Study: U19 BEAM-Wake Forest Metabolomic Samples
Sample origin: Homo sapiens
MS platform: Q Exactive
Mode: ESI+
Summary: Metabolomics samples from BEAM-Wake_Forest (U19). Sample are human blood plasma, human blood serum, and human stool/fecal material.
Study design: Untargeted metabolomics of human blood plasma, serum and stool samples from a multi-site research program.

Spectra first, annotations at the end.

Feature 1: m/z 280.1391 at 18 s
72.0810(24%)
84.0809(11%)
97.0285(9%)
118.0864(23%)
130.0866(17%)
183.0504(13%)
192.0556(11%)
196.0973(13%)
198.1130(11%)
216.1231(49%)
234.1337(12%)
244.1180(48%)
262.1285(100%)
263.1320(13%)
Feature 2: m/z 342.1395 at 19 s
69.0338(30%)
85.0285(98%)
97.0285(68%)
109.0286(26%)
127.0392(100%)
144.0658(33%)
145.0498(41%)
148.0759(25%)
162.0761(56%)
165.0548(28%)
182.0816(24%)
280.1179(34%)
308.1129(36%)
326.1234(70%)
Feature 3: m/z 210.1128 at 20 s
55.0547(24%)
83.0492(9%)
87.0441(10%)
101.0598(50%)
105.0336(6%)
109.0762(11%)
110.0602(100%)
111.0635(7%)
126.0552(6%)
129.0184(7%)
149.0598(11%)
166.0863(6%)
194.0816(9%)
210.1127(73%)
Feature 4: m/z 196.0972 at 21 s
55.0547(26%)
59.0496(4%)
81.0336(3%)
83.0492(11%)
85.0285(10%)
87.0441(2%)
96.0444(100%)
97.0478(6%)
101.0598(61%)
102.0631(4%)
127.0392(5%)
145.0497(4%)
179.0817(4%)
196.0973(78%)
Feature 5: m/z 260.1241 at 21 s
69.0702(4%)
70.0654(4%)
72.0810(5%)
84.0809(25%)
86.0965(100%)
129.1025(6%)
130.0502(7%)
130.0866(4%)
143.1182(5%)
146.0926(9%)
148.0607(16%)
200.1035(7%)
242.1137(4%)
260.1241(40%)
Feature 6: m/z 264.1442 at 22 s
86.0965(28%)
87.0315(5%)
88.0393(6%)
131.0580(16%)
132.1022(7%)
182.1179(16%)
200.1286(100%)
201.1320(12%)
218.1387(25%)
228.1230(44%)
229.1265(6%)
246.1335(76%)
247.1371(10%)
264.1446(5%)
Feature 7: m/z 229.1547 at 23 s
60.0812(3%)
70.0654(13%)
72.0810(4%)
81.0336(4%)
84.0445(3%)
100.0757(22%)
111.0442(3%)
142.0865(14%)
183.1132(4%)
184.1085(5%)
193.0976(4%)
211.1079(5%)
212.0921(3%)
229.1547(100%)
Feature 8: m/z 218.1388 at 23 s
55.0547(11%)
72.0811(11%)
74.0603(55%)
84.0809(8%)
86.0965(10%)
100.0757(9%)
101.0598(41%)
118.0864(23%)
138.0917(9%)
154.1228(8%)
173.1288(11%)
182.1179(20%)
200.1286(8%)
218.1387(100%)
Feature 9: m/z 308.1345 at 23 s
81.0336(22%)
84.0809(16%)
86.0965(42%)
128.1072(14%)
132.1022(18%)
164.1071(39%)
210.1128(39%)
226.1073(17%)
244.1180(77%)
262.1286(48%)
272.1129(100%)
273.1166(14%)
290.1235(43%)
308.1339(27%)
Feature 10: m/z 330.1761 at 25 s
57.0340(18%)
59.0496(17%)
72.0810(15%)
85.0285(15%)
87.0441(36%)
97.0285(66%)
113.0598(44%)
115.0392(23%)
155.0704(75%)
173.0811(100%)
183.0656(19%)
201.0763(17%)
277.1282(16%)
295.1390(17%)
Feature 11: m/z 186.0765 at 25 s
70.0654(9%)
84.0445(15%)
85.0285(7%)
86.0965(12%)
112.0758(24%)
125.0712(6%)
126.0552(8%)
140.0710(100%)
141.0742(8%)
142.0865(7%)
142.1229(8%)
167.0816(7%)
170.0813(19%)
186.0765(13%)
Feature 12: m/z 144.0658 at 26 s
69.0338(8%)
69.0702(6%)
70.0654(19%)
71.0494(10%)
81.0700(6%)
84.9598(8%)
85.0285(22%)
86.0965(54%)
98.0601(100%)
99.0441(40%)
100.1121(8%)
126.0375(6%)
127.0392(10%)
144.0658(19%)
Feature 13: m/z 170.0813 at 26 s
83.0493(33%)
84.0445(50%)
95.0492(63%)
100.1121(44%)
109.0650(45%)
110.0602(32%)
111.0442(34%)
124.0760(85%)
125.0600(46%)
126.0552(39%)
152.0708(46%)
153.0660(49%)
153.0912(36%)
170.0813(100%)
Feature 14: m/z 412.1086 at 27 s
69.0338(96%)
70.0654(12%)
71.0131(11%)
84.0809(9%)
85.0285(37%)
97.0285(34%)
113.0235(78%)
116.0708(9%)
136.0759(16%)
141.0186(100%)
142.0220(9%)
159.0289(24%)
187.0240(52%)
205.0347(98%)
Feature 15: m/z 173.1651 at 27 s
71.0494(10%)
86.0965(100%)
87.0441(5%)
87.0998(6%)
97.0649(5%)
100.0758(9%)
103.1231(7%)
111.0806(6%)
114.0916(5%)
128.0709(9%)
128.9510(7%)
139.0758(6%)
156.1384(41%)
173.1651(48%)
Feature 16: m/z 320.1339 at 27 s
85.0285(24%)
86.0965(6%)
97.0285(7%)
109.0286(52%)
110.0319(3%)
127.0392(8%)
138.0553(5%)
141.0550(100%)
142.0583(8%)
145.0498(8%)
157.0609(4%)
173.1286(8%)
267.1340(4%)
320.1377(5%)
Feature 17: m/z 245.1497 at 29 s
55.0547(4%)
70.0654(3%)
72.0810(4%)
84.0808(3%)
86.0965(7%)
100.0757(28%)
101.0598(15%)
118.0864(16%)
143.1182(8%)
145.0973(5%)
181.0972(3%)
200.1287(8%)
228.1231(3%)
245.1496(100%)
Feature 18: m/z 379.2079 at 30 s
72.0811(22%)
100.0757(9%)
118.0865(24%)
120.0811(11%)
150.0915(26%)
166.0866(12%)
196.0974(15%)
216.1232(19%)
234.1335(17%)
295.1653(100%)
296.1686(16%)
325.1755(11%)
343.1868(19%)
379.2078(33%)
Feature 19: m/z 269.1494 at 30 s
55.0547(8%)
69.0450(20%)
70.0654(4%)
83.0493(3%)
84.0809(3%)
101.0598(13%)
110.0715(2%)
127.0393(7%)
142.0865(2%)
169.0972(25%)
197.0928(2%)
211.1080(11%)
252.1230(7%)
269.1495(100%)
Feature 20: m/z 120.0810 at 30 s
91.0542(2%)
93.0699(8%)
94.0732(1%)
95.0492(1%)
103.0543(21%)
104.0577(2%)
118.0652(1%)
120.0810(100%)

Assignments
1 (280.1391): Ion C11H22NO7+, likely [M+H]+ of C11H21NO7; structure open. Class: Carboxylic acids and derivatives.
Candidates for C11H21NO7 [M+H]+, with the chance of each: N-(1-deoxy-fructopyranos-1-yl)-valine betaine, CC(C)C(NCC1(O)OCC(O)C(O)C1O)C(=O)O (0.16); N-(1-Deoxy-1-fructosyl)valine, CC(C)C(NCC1(O)OC(CO)C(O)C1O)C(=O)O (0.13); CC(C)C(NCC(=O)C(O)C(O)C(O)CO)C(=O)O (0.11); not listed (0.60)
Assigned peaks: 72.0810: C4H10N+; 84.0809: C5H10N+; 97.0285: C5H5O2+; 118.0864: C5H12NO2+; 130.0866: C6H12NO2+; 183.0504: C5H11O7+ (C6H11N lost); 196.0973: C10H14NO3+ (CH8O4 lost); 198.1130: C10H16NO3+ (CH6O4 lost); 216.1231: C10H18NO4+ (CH2O2 + H2O lost); 234.1337: C10H20NO5+ (CH2O2 lost); 244.1180: C11H18NO5+ (2 H2O lost); 262.1285: C11H20NO6+ (H2O lost)
2 (342.1395): The ion is C12H24NO10+.
Assigned peaks: 69.0338: C4H5O+; 85.0285: C4H5O2+; 97.0285: C5H5O2+; 109.0286: C6H5O2+; 127.0392: C6H7O3+; 145.0498: C6H9O4+; 162.0761: C6H12NO4+; 165.0548: C9H9O3+; 182.0816: C9H12NO3+
3 (210.1128): The ion is C11H16NO3+.
Assigned peaks: 55.0547: C4H7+; 83.0492: C5H7O+; 87.0441: C4H7O2+; 101.0598: C5H9O2+; 105.0336: C7H5O+; 110.0602: C6H8NO+; 126.0552: C6H8NO2+ (C5H8O lost); 149.0598: C9H9O2+ (C2H7NO lost); 166.0863: C9H12NO2+ (C2H4O lost); 194.0816: C10H12NO3+ (CH4 lost); 210.1127: C11H16NO3+ precursor
4 (196.0972): The ion is C10H14NO3+.
Candidates for C10H13NO3 [M+H]+, with the chance of each: 5-(4-oxo-1-pyridinyl)pentanoic acid, O=C(O)CCCCn1ccc(=O)cc1 (0.14); O=C([O-])CCCC[n+]1cccc(O)c1 (in silico) (0.03); not listed (0.83)
Assigned peaks: 55.0547: C4H7+; 59.0496: C3H7O+; 83.0492: C5H7O+; 85.0285: C4H5O2+; 96.0444: C5H6NO+; 101.0598: C5H9O2+ (C5H5NO lost); 127.0392: C6H7O3+ (C4H7N lost); 196.0973: C10H14NO3+ precursor
5 (260.1241): Ion C10H18N3O5+, likely [M+H]+ of C10H17N3O5; structure open.
Assigned peaks: 69.0702: C5H9+; 70.0654: C4H8N+; 72.0810: C4H10N+; 84.0809: C5H10N+; 86.0965: C5H12N+; 129.1025: C6H13N2O+; 130.0502: C5H8NO3+; 143.1182: C7H15N2O+; 146.0926: C5H12N3O2+; 148.0607: C5H10NO4+; 200.1035: C8H14N3O3+ (C2H4O2 lost); 242.1137: C10H16N3O4+ (H2O lost); 260.1241: C10H18N3O5+ precursor
6 (264.1442): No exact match. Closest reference: a known compound, CC(C)(C)C(N)C(=O)OCC(=O)C(O)C(O)C(O)CO ([M+H]+ 294.1547), shifted by -30.0106 (-CH2O). Ion C11H22NO6+, neutral C11H21NO6. Treat the relationship as a lead only.
Assigned peaks: 86.0965: C5H12N+; 132.1022: C6H14NO2+; 182.1179: C10H16NO2+ (CH6O4 lost); 200.1286: C10H18NO3+ (CH2O2 + H2O lost); 218.1387: C10H20NO4+ (CH2O2 lost); 228.1230: C11H18NO4+ (2 H2O lost); 246.1335: C11H20NO5+ (H2O lost); 264.1446: C11H22NO6+ precursor
7 (229.1547): The ion is C11H21N2O3+.
Assigned peaks: 60.0812: C3H10N+; 70.0654: C4H8N+; 72.0810: C4H10N+; 81.0336: C5H5O+; 84.0445: C4H6NO+; 100.0757: C5H10NO+; 111.0442: C6H7O2+; 142.0865: C7H12NO2+ (C4H9NO lost); 183.1132: C9H15N2O2+ (C2H6O lost); 229.1547: C11H21N2O3+ precursor
8 (218.1388): The ion is C10H20NO4+.
Assigned peaks: 55.0547: C4H7+; 72.0811: C4H10N+; 74.0603: C3H8NO+; 84.0809: C5H10N+; 86.0965: C5H12N+; 100.0757: C5H10NO+; 101.0598: C5H9O2+; 118.0864: C5H12NO2+; 138.0917: C8H12NO+ (C2H8O3 lost); 154.1228: C9H16NO+ (CH2O2 + H2O lost); 182.1179: C10H16NO2+ (2 H2O lost); 200.1286: C10H18NO3+ (H2O lost); 218.1387: C10H20NO4+ precursor
9 (308.1345): Ion C12H22NO8+, likely [M+H]+ of C12H21NO8; structure open. Class: Carboxylic acids and derivatives.
Candidates for C12H21NO8 [M+H]+, with the chance of each: CC(C)CC(NC(=O)C1OC(O)C(O)C(O)C1O)C(=O)O (in silico) (0.14); CCC(C)C(NC(=O)C1OC(O)C(O)C(O)C1O)C(=O)O (in silico) (0.03); not listed (0.83)
Assigned peaks: 81.0336: C5H5O+; 84.0809: C5H10N+; 86.0965: C5H12N+; 128.1072: C7H14NO+; 132.1022: C6H14NO2+; 164.1071: C10H14NO+; 210.1128: C11H16NO3+ (CH6O5 lost); 226.1073: C11H16NO4+ (CH6O4 lost); 244.1180: C11H18NO5+ (CH2O2 + H2O lost); 262.1286: C11H20NO6+ (CH2O2 lost); 272.1129: C12H18NO6+ (2 H2O lost); 290.1235: C12H20NO7+ (H2O lost); 308.1339: C12H22NO8+ precursor
10 (330.1761): Ion C12H28NO9+, likely [M+NH4]+ of C12H24O9; structure open.
Assigned peaks: 57.0340: C3H5O+; 59.0496: C3H7O+; 85.0285: C4H5O2+; 87.0441: C4H7O2+; 97.0285: C5H5O2+; 113.0598: C6H9O2+; 115.0392: C5H7O3+; 155.0704: C8H11O3+; 173.0811: C8H13O4+; 183.0656: C9H11O4+; 201.0763: C9H13O5+; 277.1282: C12H21O7+ (2 H2O + NH3 lost); 295.1390: C12H23O8+ (H2O + NH3 lost)
11 (186.0765): The ion is C8H12NO4+.
Candidates for C8H11NO4 [M+H]+, with the chance of each: 1-(2-oxopropanoyl)pyrrolidine-2-carboxylic acid, CC(=O)C(=O)N1CCCC1C(=O)O (0.23); not listed (0.77)
Assigned peaks: 70.0654: C4H8N+; 84.0445: C4H6NO+; 85.0285: C4H5O2+; 86.0965: C5H12N+ (C3O4 lost); 112.0758: C6H10NO+ (C2H2O3 lost); 126.0552: C6H8NO2+ (C2H4O2 lost); 140.0710: C7H10NO2+ (CH2O2 lost); 142.0865: C7H12NO2+ (CO2 lost); 186.0765: C8H12NO4+ precursor
12 (144.0658): The ion is C6H10NO3+. Possibly formed in the source.
Assigned peaks: 69.0338: C4H5O+ (C2H5NO2 lost); 69.0702: C5H9+ (CHNO3 lost); 70.0654: C4H8N+ (C2H2O3 lost); 71.0494: C4H7O+ (C2H3NO2 lost); 85.0285: C4H5O2+ (C2H5NO lost); 98.0601: C5H8NO+ (CH2O2 lost); 99.0441: C5H7O2+ (CH3NO lost); 127.0392: C6H7O3+ (NH3 lost); 144.0658: C6H10NO3+ precursor
13 (170.0813): The ion is C8H12NO3+.
Assigned peaks: 83.0493: C5H7O+ (C3H5NO2 lost); 84.0445: C4H6NO+ (C4H6O2 lost); 95.0492: C6H7O+ (C2H5NO2 lost); 109.0650: C7H9O+ (CH3NO2 lost); 110.0602: C6H8NO+ (C2H4O2 lost); 111.0442: C6H7O2+ (C2H5NO lost); 124.0760: C7H10NO+ (CH2O2 lost); 125.0600: C7H9O2+ (CH3NO lost); 126.0552: C6H8NO2+ (C2H4O lost); 152.0708: C8H10NO2+ (H2O lost); 170.0813: C8H12NO3+ precursor
14 (412.1086): Formula only (level 4): ion C14H22NO13+; adduct uncertain.
Assigned peaks: 69.0338: C4H5O+; 70.0654: C4H8N+; 71.0131: C3H3O2+; 84.0809: C5H10N+; 85.0285: C4H5O2+; 97.0285: C5H5O2+; 113.0235: C5H5O3+; 116.0708: C5H10NO2+; 136.0759: C8H10NO+; 141.0186: C6H5O4+; 159.0289: C6H7O5+; 187.0240: C7H7O6+; 205.0347: C7H9O7+
15 (173.1651): Ion C9H21N2O+, likely [M+H]+ of C9H20N2O; structure open. Class: Carboximidic acids and derivatives.
Assigned peaks: 71.0494: C4H7O+; 86.0965: C5H12N+ (C4H9NO lost); 100.0758: C5H10NO+ (C4H11N lost); 103.1231: C5H15N2+ (C4H6O lost); 114.0916: C6H12NO+ (C3H9N lost); 156.1384: C9H18NO+ (NH3 lost); 173.1651: C9H21N2O+ precursor
16 (320.1339): Ion C13H22NO8+, likely [M+NH4]+ of C13H18O8; structure open. Class: Organooxygen compounds.
Candidates for C13H18O8 [M+NH4]+, with the chance of each: Methoxybenzenediol + O-Hex, COc1cc(O)ccc1OC1OC(CO)C(O)C(O)C1O (0.26); COc1cc(O)cc(OC2OC(CO)C(O)C(O)C2O)c1 (0.13); Tachioside, COc1cc(OC2OC(CO)C(O)C(O)C2O)ccc1O (0.12); COc1ccc(O)c(OC2OC(CO)C(O)C(O)C2O)c1 (0.07); COc1c(O)cccc1OC1OC(CO)C(O)C(O)C1O (0.06); not listed (0.36)
Assigned peaks: 85.0285: C4H5O2+; 97.0285: C5H5O2+; 109.0286: C6H5O2+; 127.0392: C6H7O3+; 141.0550: C7H9O3+; 145.0498: C6H9O4+; 320.1377: C13H22NO8+ precursor
17 (245.1497): The ion is C11H21N2O4+. Class: Carboxylic acids and derivatives.
Assigned peaks: 55.0547: C4H7+; 70.0654: C4H8N+; 72.0810: C4H10N+; 84.0808: C5H10N+; 86.0965: C5H12N+; 100.0757: C5H10NO+; 101.0598: C5H9O2+; 118.0864: C5H12NO2+; 143.1182: C7H15N2O+; 145.0973: C6H13N2O2+; 181.0972: C9H13N2O2+ (C2H8O2 lost); 200.1287: C10H18NO3+ (CH3NO lost); 228.1231: C11H18NO4+ (NH3 lost); 245.1496: C11H21N2O4+ precursor
18 (379.2079): Ion C16H31N2O8+, likely [M+H]+ of C16H30N2O8; structure open. Class: Carboxylic acids and derivatives.
Candidates for C16H30N2O8 [M+H]+, with the chance of each: CC(C)C(NC(=O)C(NCC(=O)C(O)C(O)C(O)CO)C(C)C)C(=O)O (in silico) (0.12); CC(C)C(NC(=O)C(NCC1(O)OC(CO)C(O)C1O)C(C)C)C(=O)O (in silico) (0.04); not listed (0.84)
Assigned peaks: 72.0811: C4H10N+; 100.0757: C5H10NO+; 118.0865: C5H12NO2+; 120.0811: C8H10N+; 150.0915: C9H12NO+; 166.0866: C9H12NO2+; 196.0974: C10H14NO3+; 216.1232: C10H18NO4+; 234.1335: C10H20NO5+; 295.1653: C15H23N2O4+ (CH8O4 lost); 325.1755: C16H25N2O5+ (3 H2O lost); 343.1868: C16H27N2O6+ (2 H2O lost); 379.2078: C16H31N2O8+ precursor
19 (269.1494): Ion formula probably C13H21N2O4+.
Assigned peaks: 55.0547: C4H7+; 69.0450: C3H5N2+; 70.0654: C4H8N+; 83.0493: C5H7O+; 84.0809: C5H10N+; 101.0598: C5H9O2+; 127.0393: C6H7O3+; 142.0865: C7H12NO2+; 169.0972: C8H13N2O2+; 197.0928: C9H13N2O3+ (C4H8O lost); 211.1080: C10H15N2O3+ (C3H6O lost); 252.1230: C13H18NO4+ (NH3 lost); 269.1495: C13H21N2O4+ precursor
20 (120.0810): The ion is C8H10N+.
Assigned peaks: 91.0542: C7H7+ (CH3N lost); 93.0699: C7H9+ (HCN lost); 103.0543: C8H7+ (NH3 lost); 120.0810: C8H10N+ precursor
